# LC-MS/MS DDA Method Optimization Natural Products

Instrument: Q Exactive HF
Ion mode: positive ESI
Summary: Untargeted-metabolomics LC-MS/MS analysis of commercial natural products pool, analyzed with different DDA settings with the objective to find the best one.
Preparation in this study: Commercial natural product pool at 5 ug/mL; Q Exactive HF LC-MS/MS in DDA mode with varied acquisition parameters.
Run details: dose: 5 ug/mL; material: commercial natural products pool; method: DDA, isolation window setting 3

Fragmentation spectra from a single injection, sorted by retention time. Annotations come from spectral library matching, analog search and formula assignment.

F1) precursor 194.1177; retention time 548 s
{"MZ": [58.0658,81.0704,89.0602,93.0706,95.0863,105.0702,109.1015,119.0857,121.1011,123.0805,135.0442,135.1171,136.0479,137.0962,141.9704,170.9732,175.1484,194.1173], "intensity": [20,7,13,7,9,6,7,8,7,8,70,17,7,13,13,12,9,100], "ann": ["C3H8N+","C6H9+","","C7H9+","C7H11+","C8H9+","C8H13+","C9H11+","C9H13+","C8H11O+","C8H7O2+","C10H15+","","C9H13O+","","","","precursor"]}
Annotation?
The ion is C11H16NO2+.
Candidates, with the chance of each: (3-carboxyphenyl)methyl-trimethylazanium, C[N+](C)(C)Cc1cccc(C(=O)O)c1 as [M]+, p=41%; (4-carboxyphenyl)methyl-trimethylazanium, C[N+](C)(C)Cc1ccc(C(=O)O)cc1 as [M]+, p=11%; 3,4-Methylenedioxy-N-methylamphetamine (MDMA), CNC(C)Cc1ccc2c(c1)OCO2 as [M+H]+, p=5%; none of these, p=43%

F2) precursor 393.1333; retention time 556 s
{"MZ": [95.0496,167.0705,191.0705,199.0756,257.0809,333.1126,335.0915,347.0905,347.1293,349.1062,350.1143,361.1068,362.1150,365.1385,366.1418,378.1092,393.1332], "intensity": [2,3,17,2,3,6,6,5,3,2,4,4,4,100,22,2,23], "ann": ["","C9H11O3+","C11H11O3+","C13H11O2+","C15H13O4+","C21H17O4+","C20H15O5+","","C22H19O4+","","","C22H17O5+","","C22H21O5+","","","precursor"]}
Identity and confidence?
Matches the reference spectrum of Tephrosin. Formula C23H22O7, ion [M+H-H2O]+, structure COc1cc2c(cc1OC)C1(O)C(=O)c3ccc4c(c3OC1CO2)C=CC(C)(C)O4. The spectrum does not separate it from Sarcolobine (COc1cc2c(cc1OC)C1(O)C(=O)c3ccc4c(c3OC1CO2)C1C(O4)C1(C)C).

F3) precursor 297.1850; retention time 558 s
{"MZ": [67.0548,69.0704,81.0703,95.0496,95.0860,119.0859,121.1014,133.1013,173.1324,175.1482,191.1432,201.1271,209.1539,219.1379,220.1415,255.1595,269.1904,297.1863], "intensity": [19,18,21,18,18,44,15,91,39,36,100,25,27,95,14,14,17,51], "ann": ["C5H7+","C5H9+","C6H9+","C6H7O+","C7H11+","C9H11+","C9H13+","C10H13+","C13H17+","C13H19+","C13H19O+","C14H17O+","C13H21O2+","C14H19O2+","","","C19H25O+","precursor"]}
Which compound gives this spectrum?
The ion is C20H25O2+.

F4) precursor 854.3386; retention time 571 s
{"MZ": [105.0338,106.0374,107.0850,118.0653,122.0603,133.1010,194.2441,240.1029,286.1091,303.3054,303.3387], "intensity": [100,5,5,8,31,5,6,12,6,5,12], "ann": ["C7H5O+","","C8H11+","C8H8N+","C7H8NO+","C10H13+","","C15H14NO2+","","C22H39+",""]}
What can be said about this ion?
[M+H]+ of C47H51NO14: Paclitaxel, CC(=O)OC1C(=O)C2(C)C(O)CC3OCC3(OC(C)=O)C2C(OC(=O)c2ccccc2)C2(O)CC(OC(=O)C(O)C(NC(=O)c3ccccc3)c3ccccc3)C(C)=C1C2(C)C, or an isomer much like it. Class: Prenol lipids.
Candidates for C47H51NO14 [M+H]+, with the chance of each: Paclitaxel, CC(=O)OC1C(=O)C2(C)C(O)CC3OCC3(OC(C)=O)C2C(OC(=O)c2ccccc2)C2(O)CC(OC(=O)C(O)C(NC(=O)c3ccccc3)c3ccccc3)C(C)=C1C2(C)C, p=35%; CC(=O)OC1C(=O)C2(C)C(O)CC(OC(C)=O)C3(CO3)C2C(OC(=O)c2ccccc2)C2(O)CC(OC(=O)C(O)C(NC(=O)c3ccccc3)c3ccccc3)C(C)=C1C2(C)C, p=8%; CC(=O)OC1C(=O)C2(C)C(O)CC3OCC3(OC(=O)c3ccccc3)C2C(OC(C)=O)C2(O)CC(OC(=O)C(O)C(NC(=O)c3ccccc3)c3ccccc3)C(C)=C1C2(C)C, p=8%; COC(=O)C12COC1CC(O)C1(C)C(=O)C(OC(C)=O)C3=C(C)C(OC(=O)C(O)C(NC(=O)c4ccccc4)c4ccccc4)CC(O)(C(OC(=O)c4ccccc4)C12)C3(C)C, p=8%; CC(=O)OC1C(=O)C2(C)CC(O)C3OCC3(OC(C)=O)C2C(OC(=O)c2ccccc2)C2(O)CC(OC(=O)C(O)C(NC(=O)c3ccccc3)c3ccccc3)C(C)=C1C2(C)C, p=7%; none of these, p=34%

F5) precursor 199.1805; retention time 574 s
{"MZ": [55.9352,57.0707,72.0450,74.0971,83.0862,88.9689,90.9482,100.0762,107.9510,128.9510,135.9453,142.1592,146.9616,153.9564,158.9614,169.9776,176.9723,199.1810], "intensity": [14,3,7,100,9,5,4,29,4,38,13,8,28,11,9,5,8,20], "ann": ["","","C3H6NO+","C4H12N+","C6H11+","","","C5H10NO+","","","","C9H20N+","","","","","","precursor"]}
What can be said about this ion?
Ion C11H23N2O+, likely [M+H]+ of C11H22N2O; structure open. Class: Organic carbonic acids and derivatives.
Candidates for C11H22N2O [M+H]+, with the chance of each: 3-cyclohexyl-1,1-diethylurea, CCN(CC)C(=O)NC1CCCCC1, p=45%; none of these, p=55%

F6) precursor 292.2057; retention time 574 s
{"MZ": [57.0707,91.0548,93.0704,105.0704,141.0699,142.0730,149.0232], "intensity": [3,4,12,3,100,11,3], "ann": ["","","C7H9+","","C11H9+","",""]}
Annotation?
The ion is C21H26N+.

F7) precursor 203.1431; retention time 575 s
{"MZ": [69.0705,81.0705,95.0496,95.0860,97.0652,105.0703,107.0860,119.0857,131.0857,133.1013,143.0857,145.1012,157.1012,159.1169,161.0963,170.1089,185.1326,203.1432], "intensity": [62,14,36,18,21,28,20,31,17,20,28,31,51,42,17,19,34,100], "ann": ["C5H9+","C6H9+","C6H7O+","C7H11+","C6H9O+","C8H9+","C8H11+","C9H11+","C10H11+","C10H13+","C11H11+","C11H13+","C12H13+","C12H15+","C11H13O+","C13H14+•","C14H17+","precursor"]}
What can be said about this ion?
The ion is C14H19O+.

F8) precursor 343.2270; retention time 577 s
{"MZ": [69.0705,74.0968,81.0705,95.0863,155.0856,169.1011,170.1049,177.1274,183.1164,220.0995,223.1481,225.1640,241.1588,279.2118,297.2218,298.2240,325.2157,343.2285], "intensity": [26,27,21,29,20,97,17,44,26,35,24,89,25,27,100,19,23,16], "ann": ["C5H9+","","C6H9+","C7H11+","C12H11+","C13H13+","","C12H17O+","C14H15+","","C17H19+","C17H21+","C17H21O+","C21H27+","C21H29O+","","","precursor"]}
What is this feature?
The ion is C22H31O3+.

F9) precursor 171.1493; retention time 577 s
{"MZ": [55.0550,55.9352,70.9583,72.0451,83.0862,88.9688,89.0715,89.9404,92.0502,93.0580,100.1123,107.9506,125.9613,128.9510,130.9669,146.9614,148.9772,171.1494], "intensity": [9,10,6,91,24,9,100,11,10,12,6,13,7,72,17,51,39,95], "ann": ["C4H7+","","","C3H6NO+","C6H11+","","C3H9N2O+","","C6H6N+","C6H7N+•","C6H14N+","","","","","","","precursor"]}
Best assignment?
Ion C9H19N2O+, likely [M+H]+ of C9H18N2O; structure open.

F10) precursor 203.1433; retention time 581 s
{"MZ": [69.0705,81.0704,95.0497,95.0861,97.0652,105.0703,107.0859,119.0858,131.0857,133.1014,143.0857,145.1012,157.1013,159.1170,161.0961,170.1090,185.1326,203.1432], "intensity": [61,15,34,17,19,26,22,34,16,19,27,29,46,39,14,20,32,100], "ann": ["C5H9+","C6H9+","C6H7O+","C7H11+","C6H9O+","C8H9+","C8H11+","C9H11+","C10H11+","C10H13+","C11H11+","C11H13+","C12H13+","C12H15+","C11H13O+","C13H14+•","C14H17+","precursor"]}
Best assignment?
The ion is C14H19O+.

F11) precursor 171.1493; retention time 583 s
{"MZ": [55.0550,55.9351,72.0450,83.0861,88.9691,89.0714,89.9404,92.0499,93.0580,100.1123,107.9508,125.9613,128.9509,130.9666,146.9613,148.9771,156.0932,171.1493], "intensity": [7,7,82,24,7,100,9,7,8,7,5,6,52,12,38,29,4,89], "ann": ["C4H7+","","C3H6NO+","C6H11+","","C3H9N2O+","","C6H6N+","","C6H14N+","","","","","","","","precursor"]}
Identity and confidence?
Ion C9H19N2O+, likely [M+H]+ of C9H18N2O; structure open.

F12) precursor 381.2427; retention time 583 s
{"MZ": [69.0706,74.0971,79.0546,83.0497,93.0705,95.0861,107.0861,109.0651,111.0809,145.1013,147.1167,151.1122,159.1163,171.1169,183.1174,185.1324,199.1482,381.2464], "intensity": [100,37,17,66,19,22,23,24,29,20,17,20,19,22,17,18,35,38], "ann": ["C5H9+","","C6H7+","C5H7O+","C7H9+","C7H11+","C8H11+","C7H9O+","C7H11O+","C11H13+","C11H15+","C10H15O+","C12H15+","C13H15+","C14H15+","C14H17+","C15H19+","precursor"]}
What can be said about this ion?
The ion is C25H33O3+.

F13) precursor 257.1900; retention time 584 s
{"MZ": [57.0705,60.0814,69.0703,71.0859,79.9294,81.0706,95.0857,109.1014,143.0855,159.1168,163.2008,171.1179,173.1329,199.1487,235.0625,239.1799,244.0677,257.1900], "intensity": [29,41,25,19,20,26,37,27,19,26,22,21,22,100,22,38,35,64], "ann": ["C4H9+","","C5H9+","C5H11+","","C6H9+","C7H11+","C8H13+","C11H11+","C12H15+","","C13H15+","C13H17+","C15H19+","","C18H23+","","precursor"]}
What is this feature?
The ion is C18H25O+.
Candidates, with the chance of each: CC(=O)C=CC=C(C)C#CC1=C(C)CCCC1(C)C as [M+H]+, p=13%; CC1(C)C2CC(=O)C3(CC4C=CC3C3CCC43)C1C2 as [M+H]+, p=10%; Nandrolone, CC12CCC3C4CCC(=O)C=C4CCC3C1CCC2O as [M+H-H2O]+, p=10%; none of these, p=67%

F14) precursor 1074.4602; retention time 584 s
{"MZ": [83.0496,97.0653,107.0860,109.0652,111.0807,119.0855,125.0600,143.0707,145.1017,147.1167,171.1169,199.1482,213.1126,232.9767,233.9804,303.3076,303.3444,393.0507], "intensity": [8,7,15,7,5,6,40,9,6,14,5,12,5,100,6,5,6,12], "ann": ["C5H7O+","C6H9O+","C8H11+","C7H9O+","C7H11O+","C9H11+","C7H9O2+","C7H11O3+","C11H13+","C11H15+","C13H15+","C15H19+","","C9H7Cl2O3+","","","","C16H19Cl2O7+"]}
Which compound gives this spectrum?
[M+NH4]+, C52H74Cl2O18, CCc1c(Cl)c(O)c(Cl)c(O)c1C(=O)OC1C(C)OC(OCC2=CC=CCC(O)C(C)=CC(CC)C(OC3OC(C)(C)C(OC(=O)C(C)C)C(O)C3O)C(C)=CC(C)=CCC(C(C)O)OC2=O)C(OC)C1O, Fidaxomicin [level 2] Regioisomers cannot be ruled out by MS2.

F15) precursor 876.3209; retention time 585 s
{"MZ": [95.0497,105.0339,105.0702,107.0859,119.0858,121.1019,133.0646,133.1013,144.0418,149.0966,239.1435,308.0893,309.0923,409.1632,469.1836,531.1994,532.2045,591.2205], "intensity": [5,57,12,5,5,6,7,8,9,6,6,100,14,10,7,50,13,13], "ann": ["C6H7O+","C7H5O+","C8H9+","C8H11+","C9H11+","C9H13+","C9H9O+","C10H13+","","","","C16H15NNaO4+","","C22H26NaO6+","C24H30NaO8+","C29H32NaO8+","","C31H36NaO10+"]}
Which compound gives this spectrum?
[M+Na]+ of C47H51NO14. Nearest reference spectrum Paclitaxel, CC(=O)OC1C(=O)C2(C)C(O)CC3OCC3(OC(C)=O)C2C(OC(=O)c2ccccc2)C2(O)CC(OC(=O)C(O)C(N=C(O)c3ccccc3)c3ccccc3)C(C)=C1C2(C)C; the fit is partial, so an isomer is as likely. Could also be Taxol (CC(=O)OC1=C2C(C)C(OC(=O)C(O)C(NC(=O)c3ccccc3)c3ccccc3)CC(O)(C(OC(=O)c3ccccc3)C3C4(OC(C)=O)COC4CC(O)C3(C)C1=O)C2(C)C).

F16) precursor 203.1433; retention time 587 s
{"MZ": [69.0706,81.0705,95.0497,95.0857,97.0651,105.0703,107.0856,109.0654,119.0859,131.0858,133.1014,143.0854,145.1013,157.1012,159.1170,161.0961,185.1327,203.1431], "intensity": [13,13,10,10,7,12,12,16,21,7,13,9,13,21,20,12,15,100], "ann": ["C5H9+","C6H9+","C6H7O+","C7H11+","C6H9O+","C8H9+","C8H11+","C7H9O+","C9H11+","C10H11+","C10H13+","C11H11+","C11H13+","C12H13+","C12H15+","C11H13O+","C14H17+","precursor"]}
What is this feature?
The ion is C14H19O+.

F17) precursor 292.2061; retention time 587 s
{"MZ": [57.0704,71.0860,81.0701,91.0544,93.0704,95.0857,105.0699,107.0852,109.0649,109.1016,121.1011,141.0699,142.0733,149.0232,217.1781,249.1847,250.1868,292.2018], "intensity": [4,2,3,4,12,3,4,2,3,3,3,100,11,2,8,13,2,4], "ann": ["","","","","C7H9+","","","","","","","C11H9+","","","","","",""]}
Identity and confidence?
The ion is C21H26N+. Class: Naphthalenes.

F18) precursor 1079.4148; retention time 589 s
{"MZ": [125.0598,165.0521,169.0469,183.0639,201.0730,234.9730,236.9702,271.1160,324.1199,325.1252,505.2405,599.3199,600.3234,617.3293,618.3337,847.4448,848.4476,1079.4108], "intensity": [5,6,5,4,6,6,7,4,4,22,14,13,4,16,4,100,38,4], "ann": ["C7H9O2+","C7H10NaO3+","C6H10NaO4+","C7H12NaO4+","C7H14NaO5+","","C6H8Cl2NaO4+","C11H20NaO6+","","","","","","","","","","precursor"]}
What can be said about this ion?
Putatively Fidaxomicin (C52H74Cl2O18, [M+Na]+): O(C(=O)C(C)C)C1C(O)C(O)C(OC2C(C)=CC(C)=CCC(C(C)O)OC(=O)C(COC3OC(C)C(OC(=O)c4c(O)c(Cl)c(O)c(Cl)c4CC)C(O)C3OC)=CC=CCC(O)C(C)=CC2CC)OC1(C)C A positional isomer or stereoisomer could give the same spectrum.

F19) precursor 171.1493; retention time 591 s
{"MZ": [55.0548,55.9351,72.0450,73.0484,83.0861,88.9690,89.0715,89.9405,92.0499,93.0579,100.1126,107.9510,114.1280,128.9510,130.9668,146.9615,148.9773,171.1493], "intensity": [9,5,81,4,22,6,100,8,10,8,9,4,5,41,7,31,18,90], "ann": ["C4H7+","","C3H6NO+","","C6H11+","","C3H9N2O+","","C6H6N+","","C6H14N+","","C7H16N+","","","","","precursor"]}
Best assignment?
Ion C9H19N2O+, likely [M+H]+ of C9H18N2O; structure open.

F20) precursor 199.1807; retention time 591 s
{"MZ": [55.0549,55.9352,57.0706,72.0451,74.0970,75.1004,83.0861,88.0766,100.0761,128.9508,135.9456,142.1586,146.9615,153.9561,158.9614,171.1163,176.9725,199.1807], "intensity": [3,7,4,6,100,4,9,3,32,25,8,8,12,6,5,3,3,24], "ann": ["","","C4H9+","C3H6NO+","C4H12N+","","C6H11+","","C5H10NO+","","","C9H20N+","","","","","","precursor"]}
Which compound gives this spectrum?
Ion C11H23N2O+, likely [M+H]+ of C11H22N2O; structure open.
Candidates for C11H22N2O [M+H]+, with the chance of each: 3-cyclohexyl-1,1-diethylurea, CCN(CC)C(=O)NC1CCCCC1, p=45%; none of these, p=55%
